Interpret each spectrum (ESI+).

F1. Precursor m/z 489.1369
  489.1370 / 100 [C22H26NaO11+ precursor]
  357.0934 / 36 [C17H18NaO7+ (C5H8O4 lost)]
  325.0680 / 36 [C16H14NaO6+ (C6H12O5 lost)]
  205.0455 / 28
  173.0196 / 17 [C8H6NaO3+]
  343.0798 / 11 [C16H16NaO7+ (C6H10O4 lost)]
  358.0994 / 11
  344.0821 / 8
  326.0692 / 7
  151.0367 / 7 [C6H8NaO3+]
  458.1102 / 6
  191.0291 / 5
  457.1139 / 5 [C21H22NaO10+ (CH4O lost)]
  174.0222 / 5
  175.0341 / 5
  209.0772 / 4 [C9H14NaO4+]
  305.0650 / 4
  337.0843 / 4
Annotation: Ion C22H26NaO11+, likely [M+Na]+ of C22H26O11; structure open. Retention time: 201 s.

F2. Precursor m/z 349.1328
  178.0857 / 100 [C10H12NO2+ (C6H9N3OS lost)]
  124.0865 / 48 [C6H10N3+]
  204.0430 / 36
  162.0907 / 35 [C10H12NO+ (C6H9N3O2S lost)]
  186.0309 / 21
  227.1287 / 20 [C13H15N4+ (C3H6O3S lost)]
  106.0647 / 18 [C7H8N+]
  225.1097 / 15 [C10H15N3O3+•]
  179.0909 / 15
  226.0527 / 13 [C10H12NO3S+ (C6H9N3 lost)]
  120.0443 / 11 [C7H6NO+]
  133.0639 / 10 [C9H9O+]
  349.1323 / 10 [C16H21N4O3S+ precursor]
  120.0806 / 10 [C8H10N+]
  163.0951 / 8
  104.0485 / 7 [C7H6N+]
  164.1039 / 6 [C5H14N3O3+ (C11H7NS lost)]
  291.0880 / 6
  134.0599 / 6 [C8H8NO+]
  118.0663 / 5 [C8H8N+]
  181.0505 / 5
  122.0741 / 5 [C3H12N3S+]
Annotation: Ion C16H21N4O3S+, likely [M+H]+ of C16H20N4O3S; structure open. Likely class: Benzene and substituted derivatives. Retention time: 263 s.
Structure candidates for C16H20N4O3S [M+H]+, most likely first: CC(=O)CCNc1ccc(S(=O)(=O)Nc2nc(C)cc(C)n2)cc1 (in silico): 10%; something else: 90%

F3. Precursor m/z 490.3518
  430.3333 / 100 [C27H44NO3+ (C2H4O2 lost)]
  273.2214 / 53 [C19H29O+]
  490.3535 / 46 [C29H48NO5+ precursor]
  383.2945 / 43 [C26H39O2+ (C3H9NO3 lost)]
  412.3236 / 42 [C27H42NO2+ (C2H6O3 lost)]
  431.3361 / 31
  161.1306 / 15
  472.3486 / 12
  413.3254 / 12
  274.2239 / 10
  255.2104 / 10 [C19H27+]
  165.0885 / 9
  121.0633 / 7
  432.3350 / 6
  100.0740 / 6
  124.0852 / 6
  201.1611 / 6
  161.0960 / 6 [C11H13O+]
  384.2887 / 5 [C25H38NO2+ (C4H10O3 lost)]
  156.1020 / 5 [C8H14NO2+]
  162.1358 / 5
  147.1199 / 5
Annotation: Ion C29H48NO5+, likely [M+H]+ of C29H47NO5; structure open. Retention time: 314 s.
Structure candidates for C29H47NO5 [M+H]+, most likely first: CC(=O)OC1CC(CO)CNC12OC1CC3C4CCC5CC(O)CCC5(C)C4CCC3(C)C1C2C (in silico): 15%; CC(=O)OC1CCC2(C)C(CCC3C2CCC2(C)C3CC3OC4(NCC(CO)CC4O)C(C)C32)C1 (in silico): 3%; something else: 82%

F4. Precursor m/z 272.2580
  254.2482 / 100 [C16H32NO+ (H2O lost)]
  272.2589 / 23 [C16H34NO2+ precursor]
  256.2648 / 12
  255.2503 / 10
  100.0747 / 6 [C5H10NO+ (C11H24O lost)]
  84.9600 / 5
  179.1048 / 3
Annotation: Ion C16H34NO2+, likely [M+H]+ of C16H33NO2; structure open. Retention time: 358 s.
Structure candidates for C16H33NO2 [M+H]+, most likely first: CCCCCCCCCCCCN1CCOC(O)C1 (in silico): 11%; something else: 89%

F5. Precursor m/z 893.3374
  177.0540 / 100 [C10H9O3+]
  137.0599 / 20 [C8H9O2+]
  201.0533 / 13 [C12H9O3+]
  145.0283 / 12 [C9H5O2+]
  355.1170 / 10 [C20H19O6+]
  226.9503 / 9
  178.0539 / 8
  203.1028 / 7
  117.0319 / 6
  151.0776 / 5
  138.0636 / 5
  247.0587 / 5 [C13H11O5+]
  356.1171 / 5
  337.1121 / 4 [C13H21O10+]
  267.1257 / 4
Annotation: Composition C50H53O15+; not identified further. Retention time: 367 s.

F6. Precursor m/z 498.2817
  313.2727 / 100 [C19H37O3+ (C3H8NO6P lost)]
  314.2761 / 23
  155.0091 / 19
  98.9848 / 12 [H4O4P+]
  326.2719 / 9
  173.0208 / 8 [C3H10O6P+]
  184.0729 / 8 [C5H15NO4P+]
  393.2439 / 8
  106.0474 / 7
  88.0388 / 6 [C3H6NO2+]
  280.2629 / 6 [C18H34NO+]
  239.2355 / 5 [C16H31O+]
  345.2074 / 5 [C21H29O4+ (CH16NO5P lost)]
  95.0866 / 5 [C7H11+]
Annotation: Composition C22H45NO9P+; not identified further. Likely class: Glycerophospholipids. Retention time: 414 s.

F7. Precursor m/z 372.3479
  283.2626 / 100 [C18H35O2+ (C4H11NO lost)]
  284.2664 / 22
  372.3472 / 11 [C22H46NO3+ precursor]
  245.0738 / 5
  355.9491 / 5
  100.9732 / 4
Annotation: Composition C22H46NO3+; not identified further. Retention time: 460 s.

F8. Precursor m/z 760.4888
  760.4854 / 100 [C43H71NO8P+ precursor]
  184.0717 / 31 [C9H12O4+•]
  226.9517 / 3
  133.0857 / 3
  185.0784 / 3
  216.9289 / 2
  352.9074 / 2
  140.0701 / 2 [C7H10NO2+]
Annotation: The ion is best explained as C43H71NO8P+. Retention time: 528 s.

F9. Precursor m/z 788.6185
  184.0727 / 100 [C5H15NO4P+]
  786.5404 / 17
  787.0377 / 16
  185.0754 / 11
  605.5477 / 9 [C39H73O4+ (C5H14NO4P lost)]
  788.6124 / 9 [C44H87NO8P+ precursor]
  606.5570 / 6
  284.8193 / 4
  140.0704 / 3
  786.6186 / 3
  123.0419 / 3
  785.5759 / 3
  146.9801 / 3
  342.7700 / 2
Annotation: Ion C44H87NO8P+, likely [M+H]+ of C44H86NO8P; structure open. Likely class: Glycerophospholipids. Retention time: 611 s.

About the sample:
Organism or sample type: Homo sapiens
Instrument: maXis
Study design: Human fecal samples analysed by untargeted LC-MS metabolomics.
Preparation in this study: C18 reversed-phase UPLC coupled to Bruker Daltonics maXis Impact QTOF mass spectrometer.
Material: feces
Method: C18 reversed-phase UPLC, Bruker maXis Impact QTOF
Data set: ONR - Human- QTOF
